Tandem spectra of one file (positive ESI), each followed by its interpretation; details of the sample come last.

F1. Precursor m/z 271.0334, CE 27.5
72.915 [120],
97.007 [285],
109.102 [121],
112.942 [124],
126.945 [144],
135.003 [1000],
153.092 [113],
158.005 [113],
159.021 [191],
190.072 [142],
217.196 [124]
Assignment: Not annotated. It comes off at 32.9 min.

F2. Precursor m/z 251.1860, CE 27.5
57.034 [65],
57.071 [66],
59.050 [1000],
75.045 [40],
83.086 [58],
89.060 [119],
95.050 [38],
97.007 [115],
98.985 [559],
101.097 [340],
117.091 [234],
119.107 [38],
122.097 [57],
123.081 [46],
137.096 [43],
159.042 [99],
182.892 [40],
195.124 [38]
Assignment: Ion C12H27O5+, likely [M+H]+ of C12H26O5; structure open. Class: Organooxygen compounds. Confidence 0.96. It comes off at 32.9 min.
Peak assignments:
- 137.096 C9H13O+
- 123.081 C8H11O+
- 117.091 C6H13O2+
- 101.097 C6H13O+
- 89.060 C4H9O2+
- 83.086 C6H11+
- 75.045 C3H7O2+
- 59.050 C3H7O+
- 57.071 C4H9+
- 57.034 C3H5O+
Chance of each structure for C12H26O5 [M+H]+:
- Tetrapropylene glycol, CC(O)COC(C)COC(C)COC(C)CO: 0.31
- 1-[2-[2-(2-hydroxypropoxy)propoxy]propoxy]propan-2-ol, CC(O)COCC(C)OCC(C)OCC(C)O: 0.06
- 3-[3-[3-(3-hydroxypropoxy)propoxy]propoxy]propan-1-ol, OCCCOCCCOCCCOCCCO: 0.05
- CC(O)COC(C)COCC(C)OCC(C)O: 0.03
- not listed: 0.55

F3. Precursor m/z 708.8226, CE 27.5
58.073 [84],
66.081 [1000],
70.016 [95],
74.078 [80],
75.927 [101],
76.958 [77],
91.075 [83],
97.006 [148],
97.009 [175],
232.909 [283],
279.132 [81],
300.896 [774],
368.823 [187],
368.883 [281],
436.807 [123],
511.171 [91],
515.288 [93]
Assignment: Unassigned. It comes off at 33.1 min.

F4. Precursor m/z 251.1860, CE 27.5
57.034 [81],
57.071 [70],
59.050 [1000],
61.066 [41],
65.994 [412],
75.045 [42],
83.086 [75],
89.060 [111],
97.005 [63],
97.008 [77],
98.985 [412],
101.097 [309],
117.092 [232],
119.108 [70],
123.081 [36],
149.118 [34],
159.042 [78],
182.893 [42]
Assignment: Ion C12H27O5+, likely [M+H]+ of C12H26O5; structure open. Confidence 0.94. It comes off at 33.1 min.
Peak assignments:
- 119.108 C6H15O2+
- 117.092 C6H13O2+
- 101.097 C6H13O+
- 89.060 C4H9O2+
- 83.086 C6H11+
- 75.045 C3H7O2+
- 61.066 C3H9O+
- 59.050 C3H7O+
- 57.071 C4H9+
- 57.034 C3H5O+
Chance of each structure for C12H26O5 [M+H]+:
- Tetrapropylene glycol, CC(O)COC(C)COC(C)COC(C)CO: 0.31
- 1-[2-[2-(2-hydroxypropoxy)propoxy]propoxy]propan-2-ol, CC(O)COCC(C)OCC(C)OCC(C)O: 0.06
- 3-[3-[3-(3-hydroxypropoxy)propoxy]propoxy]propan-1-ol, OCCCOCCCOCCCOCCCO: 0.05
- CC(O)COC(C)COCC(C)OCC(C)O: 0.03
- not listed: 0.55

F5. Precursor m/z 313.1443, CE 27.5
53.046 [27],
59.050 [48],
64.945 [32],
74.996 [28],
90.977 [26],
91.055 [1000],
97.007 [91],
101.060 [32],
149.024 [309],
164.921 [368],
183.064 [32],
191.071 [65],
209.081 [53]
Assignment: [M+H]+ of C19H20O4: Benzyl butyl phthalate, CCCCOC(=O)c1ccccc1C(=O)OCc1ccccc1, or an isomer much like it. Class: Benzene and substituted derivatives. Confidence 0.91. It comes off at 33.1 min.
Peak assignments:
- 209.081 C11H13O4+
- 191.071 C11H11O3+
- 149.024 C8H5O3+
- 91.055 C7H7+
- 59.050 C3H7O+
Chance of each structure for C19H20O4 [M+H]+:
- Benzyl butyl phthalate, CCCCOC(=O)c1ccccc1C(=O)OCc1ccccc1: 0.91
- not listed: 0.09

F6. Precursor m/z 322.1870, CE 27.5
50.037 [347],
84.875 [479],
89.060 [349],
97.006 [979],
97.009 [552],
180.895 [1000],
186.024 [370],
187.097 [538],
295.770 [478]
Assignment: No annotation. It comes off at 33.1 min.

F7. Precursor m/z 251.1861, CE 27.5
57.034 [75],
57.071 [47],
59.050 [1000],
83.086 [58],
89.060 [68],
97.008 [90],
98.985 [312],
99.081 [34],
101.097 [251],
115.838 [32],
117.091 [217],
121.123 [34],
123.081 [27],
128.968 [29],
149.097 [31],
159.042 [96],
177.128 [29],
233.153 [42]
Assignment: Ion C12H27O5+, likely [M+H]+ of C12H26O5; structure open. Class: Organooxygen compounds. Confidence 0.96. It comes off at 33.3 min.
Peak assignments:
- 117.091 C6H13O2+
- 101.097 C6H13O+
- 89.060 C4H9O2+
- 83.086 C6H11+
- 59.050 C3H7O+
- 57.071 C4H9+
- 57.034 C3H5O+
Chance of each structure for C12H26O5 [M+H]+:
- Tetrapropylene glycol, CC(O)COC(C)COC(C)COC(C)CO: 0.31
- 1-[2-[2-(2-hydroxypropoxy)propoxy]propoxy]propan-2-ol, CC(O)COCC(C)OCC(C)OCC(C)O: 0.06
- 3-[3-[3-(3-hydroxypropoxy)propoxy]propoxy]propan-1-ol, OCCCOCCCOCCCOCCCO: 0.05
- CC(O)COC(C)COCC(C)OCC(C)O: 0.03
- not listed: 0.55

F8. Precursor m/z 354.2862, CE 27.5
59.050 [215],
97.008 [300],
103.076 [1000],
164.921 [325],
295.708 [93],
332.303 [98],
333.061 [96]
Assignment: No annotation. It comes off at 33.5 min.

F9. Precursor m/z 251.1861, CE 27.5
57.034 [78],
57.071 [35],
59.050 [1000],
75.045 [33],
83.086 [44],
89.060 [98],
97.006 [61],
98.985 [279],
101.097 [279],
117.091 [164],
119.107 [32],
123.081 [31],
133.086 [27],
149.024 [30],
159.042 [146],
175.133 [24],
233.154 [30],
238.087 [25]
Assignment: Ion C12H27O5+, likely [M+H]+ of C12H26O5; structure open. Class: Organooxygen compounds. Confidence 0.97. It comes off at 33.5 min.
Peak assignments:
- 117.091 C6H13O2+
- 101.097 C6H13O+
- 89.060 C4H9O2+
- 83.086 C6H11+
- 59.050 C3H7O+
- 57.034 C3H5O+
Chance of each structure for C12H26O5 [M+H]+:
- Tetrapropylene glycol, CC(O)COC(C)COC(C)COC(C)CO: 0.31
- 1-[2-[2-(2-hydroxypropoxy)propoxy]propoxy]propan-2-ol, CC(O)COCC(C)OCC(C)OCC(C)O: 0.06
- 3-[3-[3-(3-hydroxypropoxy)propoxy]propoxy]propan-1-ol, OCCCOCCCOCCCOCCCO: 0.05
- CC(O)COC(C)COCC(C)OCC(C)O: 0.03
- not listed: 0.55

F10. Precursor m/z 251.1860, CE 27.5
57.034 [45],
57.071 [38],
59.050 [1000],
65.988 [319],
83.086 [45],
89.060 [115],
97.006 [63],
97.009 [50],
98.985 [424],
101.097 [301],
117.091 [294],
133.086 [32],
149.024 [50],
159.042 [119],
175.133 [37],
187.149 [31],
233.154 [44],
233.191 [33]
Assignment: Ion C12H27O5+, likely [M+H]+ of C12H26O5; structure open. Confidence 0.95. It comes off at 33.7 min.
Peak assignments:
- 117.091 C6H13O2+
- 101.097 C6H13O+
- 89.060 C4H9O2+
- 83.086 C6H11+
- 59.050 C3H7O+
- 57.034 C3H5O+
Chance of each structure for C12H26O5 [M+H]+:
- Tetrapropylene glycol, CC(O)COC(C)COC(C)COC(C)CO: 0.31
- 1-[2-[2-(2-hydroxypropoxy)propoxy]propoxy]propan-2-ol, CC(O)COCC(C)OCC(C)OCC(C)O: 0.06
- 3-[3-[3-(3-hydroxypropoxy)propoxy]propoxy]propan-1-ol, OCCCOCCCOCCCOCCCO: 0.05
- CC(O)COC(C)COCC(C)OCC(C)O: 0.03
- not listed: 0.55

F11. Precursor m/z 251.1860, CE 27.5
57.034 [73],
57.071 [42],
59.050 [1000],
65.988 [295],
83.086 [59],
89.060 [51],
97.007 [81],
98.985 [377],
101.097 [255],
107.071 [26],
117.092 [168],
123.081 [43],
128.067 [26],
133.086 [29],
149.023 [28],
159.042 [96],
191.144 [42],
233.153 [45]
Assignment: Ion C12H27O5+, likely [M+H]+ of C12H26O5; structure open. Confidence 0.94. It comes off at 33.9 min.
Peak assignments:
- 123.081 C8H11O+
- 117.092 C6H13O2+
- 101.097 C6H13O+
- 89.060 C4H9O2+
- 83.086 C6H11+
- 59.050 C3H7O+
- 57.071 C4H9+
- 57.034 C3H5O+
Chance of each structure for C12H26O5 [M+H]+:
- Tetrapropylene glycol, CC(O)COC(C)COC(C)COC(C)CO: 0.31
- 1-[2-[2-(2-hydroxypropoxy)propoxy]propoxy]propan-2-ol, CC(O)COCC(C)OCC(C)OCC(C)O: 0.06
- 3-[3-[3-(3-hydroxypropoxy)propoxy]propoxy]propan-1-ol, OCCCOCCCOCCCOCCCO: 0.05
- CC(O)COC(C)COCC(C)OCC(C)O: 0.03
- not listed: 0.55

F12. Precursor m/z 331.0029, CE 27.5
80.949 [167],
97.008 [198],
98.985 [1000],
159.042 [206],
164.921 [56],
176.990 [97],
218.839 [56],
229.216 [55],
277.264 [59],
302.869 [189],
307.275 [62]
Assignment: No confident match or formula. It comes off at 33.9 min.

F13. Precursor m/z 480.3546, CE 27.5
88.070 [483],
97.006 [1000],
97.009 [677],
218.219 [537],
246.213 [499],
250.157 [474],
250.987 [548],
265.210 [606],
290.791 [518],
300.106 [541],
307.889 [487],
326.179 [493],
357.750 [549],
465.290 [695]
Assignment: Unassigned. It comes off at 33.9 min.

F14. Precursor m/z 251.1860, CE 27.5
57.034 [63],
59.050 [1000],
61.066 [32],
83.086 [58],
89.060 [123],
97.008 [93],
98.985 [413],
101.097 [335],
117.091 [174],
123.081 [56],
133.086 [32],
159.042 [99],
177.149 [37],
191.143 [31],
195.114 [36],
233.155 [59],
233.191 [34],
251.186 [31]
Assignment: Ion C12H27O5+, likely [M+H]+ of C12H26O5; structure open. Class: Organooxygen compounds. Confidence 0.97. It comes off at 34.0 min.
Peak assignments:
- 251.186 C12H27O5+ (precursor)
- 123.081 C8H11O+
- 117.091 C6H13O2+
- 101.097 C6H13O+
- 89.060 C4H9O2+
- 83.086 C6H11+
- 59.050 C3H7O+
- 57.034 C3H5O+
Chance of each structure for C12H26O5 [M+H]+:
- Tetrapropylene glycol, CC(O)COC(C)COC(C)COC(C)CO: 0.31
- 1-[2-[2-(2-hydroxypropoxy)propoxy]propoxy]propan-2-ol, CC(O)COCC(C)OCC(C)OCC(C)O: 0.06
- 3-[3-[3-(3-hydroxypropoxy)propoxy]propoxy]propan-1-ol, OCCCOCCCOCCCOCCCO: 0.05
- CC(O)COC(C)COCC(C)OCC(C)O: 0.03
- not listed: 0.55

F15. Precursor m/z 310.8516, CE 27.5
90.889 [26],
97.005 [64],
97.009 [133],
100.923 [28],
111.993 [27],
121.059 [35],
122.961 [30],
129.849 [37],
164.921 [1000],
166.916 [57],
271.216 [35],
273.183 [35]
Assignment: No annotation. It comes off at 34.1 min.

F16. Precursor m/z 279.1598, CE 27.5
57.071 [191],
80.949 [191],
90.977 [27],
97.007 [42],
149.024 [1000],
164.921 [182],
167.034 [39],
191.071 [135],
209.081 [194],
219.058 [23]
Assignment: Ion C16H23O4+, likely [M+H]+ of C16H22O4; structure open. Class: Benzene and substituted derivatives. Confidence 0.93. It comes off at 34.1 min.
Peak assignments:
- 209.081 C11H13O4+ (loss of C5H10)
- 191.071 C11H11O3+ (loss of C5H12O)
- 149.024 C8H5O3+
- 57.071 C4H9+
Chance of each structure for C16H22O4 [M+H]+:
- 2-O-pentan-2-yl 1-O-propyl benzene-1,2-dicarboxylate, CCCOC(=O)c1ccccc1C(=O)OC(C)CCC: 0.05
- Dibutyl phthalate, CCCCOC(=O)c1ccccc1C(=O)OCCCC: 0.04
- Diisobutyl phthalate, CC(C)COC(=O)c1ccccc1C(=O)OCC(C)C: 0.03
- not listed: 0.88

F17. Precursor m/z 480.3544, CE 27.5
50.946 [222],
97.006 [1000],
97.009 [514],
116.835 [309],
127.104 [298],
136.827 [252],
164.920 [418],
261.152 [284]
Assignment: Unknown. It comes off at 34.1 min.

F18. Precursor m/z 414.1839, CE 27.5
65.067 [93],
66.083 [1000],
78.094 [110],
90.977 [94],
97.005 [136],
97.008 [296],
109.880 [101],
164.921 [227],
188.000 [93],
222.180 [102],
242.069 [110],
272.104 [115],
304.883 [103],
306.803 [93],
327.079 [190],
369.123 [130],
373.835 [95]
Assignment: Unassigned. It comes off at 34.2 min.

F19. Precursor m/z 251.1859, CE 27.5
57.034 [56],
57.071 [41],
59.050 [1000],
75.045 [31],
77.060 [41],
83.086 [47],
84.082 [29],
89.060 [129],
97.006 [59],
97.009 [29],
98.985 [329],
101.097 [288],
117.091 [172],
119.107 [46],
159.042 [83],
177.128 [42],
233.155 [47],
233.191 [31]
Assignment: Ion C12H27O5+, likely [M+H]+ of C12H26O5; structure open. Class: Organooxygen compounds. Confidence 0.96. It comes off at 34.2 min.
Peak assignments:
- 119.107 C6H15O2+
- 117.091 C6H13O2+
- 101.097 C6H13O+
- 89.060 C4H9O2+
- 83.086 C6H11+
- 77.060 C3H9O2+
- 59.050 C3H7O+
- 57.071 C4H9+
- 57.034 C3H5O+
Chance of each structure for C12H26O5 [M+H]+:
- Tetrapropylene glycol, CC(O)COC(C)COC(C)COC(C)CO: 0.31
- 1-[2-[2-(2-hydroxypropoxy)propoxy]propoxy]propan-2-ol, CC(O)COCC(C)OCC(C)OCC(C)O: 0.06
- 3-[3-[3-(3-hydroxypropoxy)propoxy]propoxy]propan-1-ol, OCCCOCCCOCCCOCCCO: 0.05
- CC(O)COC(C)COCC(C)OCC(C)O: 0.03
- not listed: 0.55

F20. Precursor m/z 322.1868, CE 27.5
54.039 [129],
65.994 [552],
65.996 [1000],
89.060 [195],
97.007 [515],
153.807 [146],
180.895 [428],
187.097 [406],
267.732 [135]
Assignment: No confident match or formula. It comes off at 34.2 min.

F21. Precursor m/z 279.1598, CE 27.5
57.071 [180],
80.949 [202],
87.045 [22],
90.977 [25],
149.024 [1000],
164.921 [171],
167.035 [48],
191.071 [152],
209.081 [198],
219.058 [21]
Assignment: Ion C16H23O4+, likely [M+H]+ of C16H22O4; structure open. Class: Benzene and substituted derivatives. Confidence 0.94. It comes off at 34.3 min.
Peak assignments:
- 209.081 C11H13O4+ (loss of C5H10)
- 191.071 C11H11O3+ (loss of C5H12O)
- 167.035 C8H7O4+
- 149.024 C8H5O3+
- 57.071 C4H9+
Chance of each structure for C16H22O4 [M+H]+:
- 2-O-pentan-2-yl 1-O-propyl benzene-1,2-dicarboxylate, CCCOC(=O)c1ccccc1C(=O)OC(C)CCC: 0.05
- Dibutyl phthalate, CCCCOC(=O)c1ccccc1C(=O)OCCCC: 0.04
- Diisobutyl phthalate, CC(C)COC(=O)c1ccccc1C(=O)OCC(C)C: 0.03
- not listed: 0.88

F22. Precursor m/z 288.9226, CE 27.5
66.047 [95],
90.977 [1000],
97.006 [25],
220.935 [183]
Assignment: Not annotated. It comes off at 34.3 min.

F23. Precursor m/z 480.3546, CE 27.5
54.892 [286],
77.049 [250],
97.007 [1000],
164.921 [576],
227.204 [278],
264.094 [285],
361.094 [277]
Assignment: Unknown. It comes off at 34.3 min.

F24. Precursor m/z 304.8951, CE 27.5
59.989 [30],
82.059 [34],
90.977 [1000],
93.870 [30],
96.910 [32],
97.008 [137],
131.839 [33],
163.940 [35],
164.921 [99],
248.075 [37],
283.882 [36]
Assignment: No confident match or formula. It comes off at 34.3 min.

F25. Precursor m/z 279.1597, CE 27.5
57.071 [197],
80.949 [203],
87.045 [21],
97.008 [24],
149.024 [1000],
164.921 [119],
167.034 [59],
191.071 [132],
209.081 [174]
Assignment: Ion C16H23O4+, likely [M+H]+ of C16H22O4; structure open. Class: Benzene and substituted derivatives. Confidence 0.94. It comes off at 34.4 min.
Peak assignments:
- 209.081 C11H13O4+ (loss of C5H10)
- 191.071 C11H11O3+ (loss of C5H12O)
- 167.034 C8H7O4+
- 149.024 C8H5O3+
- 57.071 C4H9+
Chance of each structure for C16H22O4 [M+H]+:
- 2-O-pentan-2-yl 1-O-propyl benzene-1,2-dicarboxylate, CCCOC(=O)c1ccccc1C(=O)OC(C)CCC: 0.05
- Dibutyl phthalate, CCCCOC(=O)c1ccccc1C(=O)OCCCC: 0.04
- Diisobutyl phthalate, CC(C)COC(=O)c1ccccc1C(=O)OCC(C)C: 0.03
- not listed: 0.88

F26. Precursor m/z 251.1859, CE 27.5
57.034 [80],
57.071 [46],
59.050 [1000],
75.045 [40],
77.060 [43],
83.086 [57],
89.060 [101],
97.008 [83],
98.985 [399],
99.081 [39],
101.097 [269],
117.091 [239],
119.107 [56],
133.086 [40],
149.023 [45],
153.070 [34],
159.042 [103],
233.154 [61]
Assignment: Ion C12H27O5+, likely [M+H]+ of C12H26O5; structure open. Class: Organooxygen compounds. Confidence 0.97. It comes off at 34.4 min.
Peak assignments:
- 133.086 C6H13O3+
- 119.107 C6H15O2+
- 117.091 C6H13O2+
- 101.097 C6H13O+
- 89.060 C4H9O2+
- 83.086 C6H11+
- 77.060 C3H9O2+
- 59.050 C3H7O+
- 57.071 C4H9+
- 57.034 C3H5O+
Chance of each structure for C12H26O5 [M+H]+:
- Tetrapropylene glycol, CC(O)COC(C)COC(C)COC(C)CO: 0.31
- 1-[2-[2-(2-hydroxypropoxy)propoxy]propoxy]propan-2-ol, CC(O)COCC(C)OCC(C)OCC(C)O: 0.06
- 3-[3-[3-(3-hydroxypropoxy)propoxy]propoxy]propan-1-ol, OCCCOCCCOCCCOCCCO: 0.05
- CC(O)COC(C)COCC(C)OCC(C)O: 0.03
- not listed: 0.55

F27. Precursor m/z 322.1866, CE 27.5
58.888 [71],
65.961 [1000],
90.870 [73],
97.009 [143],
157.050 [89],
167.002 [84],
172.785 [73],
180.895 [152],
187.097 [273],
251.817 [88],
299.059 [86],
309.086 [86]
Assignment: Not annotated. It comes off at 34.4 min.

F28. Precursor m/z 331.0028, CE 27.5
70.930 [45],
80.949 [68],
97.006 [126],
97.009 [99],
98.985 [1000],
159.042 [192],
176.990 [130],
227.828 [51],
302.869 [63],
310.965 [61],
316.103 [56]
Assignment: Unknown. It comes off at 34.5 min.

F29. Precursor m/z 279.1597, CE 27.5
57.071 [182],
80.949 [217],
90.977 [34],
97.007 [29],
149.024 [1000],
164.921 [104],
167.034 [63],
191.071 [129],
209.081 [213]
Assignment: Ion C16H23O4+, likely [M+H]+ of C16H22O4; structure open. Class: Benzene and substituted derivatives. Confidence 0.94. It comes off at 34.6 min.
Peak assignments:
- 209.081 C11H13O4+ (loss of C5H10)
- 191.071 C11H11O3+ (loss of C5H12O)
- 167.034 C8H7O4+
- 149.024 C8H5O3+
- 57.071 C4H9+
Chance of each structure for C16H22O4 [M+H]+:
- 2-O-pentan-2-yl 1-O-propyl benzene-1,2-dicarboxylate, CCCOC(=O)c1ccccc1C(=O)OC(C)CCC: 0.05
- Dibutyl phthalate, CCCCOC(=O)c1ccccc1C(=O)OCCCC: 0.04
- Diisobutyl phthalate, CC(C)COC(=O)c1ccccc1C(=O)OCC(C)C: 0.03
- not listed: 0.88

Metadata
Organism or sample type: Homo sapiens
Acquired on: Thermo Q Exactive Orbitrap
Study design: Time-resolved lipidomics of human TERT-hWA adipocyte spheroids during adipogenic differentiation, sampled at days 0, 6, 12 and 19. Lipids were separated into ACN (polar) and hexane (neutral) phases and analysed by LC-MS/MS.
Strain: TERT-hWA
Method: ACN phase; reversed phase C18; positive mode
Treatment: adipogenic differentiation cocktail
Time: day 12
Extract: ACN phase
Material: Adipocyte spheroids
Data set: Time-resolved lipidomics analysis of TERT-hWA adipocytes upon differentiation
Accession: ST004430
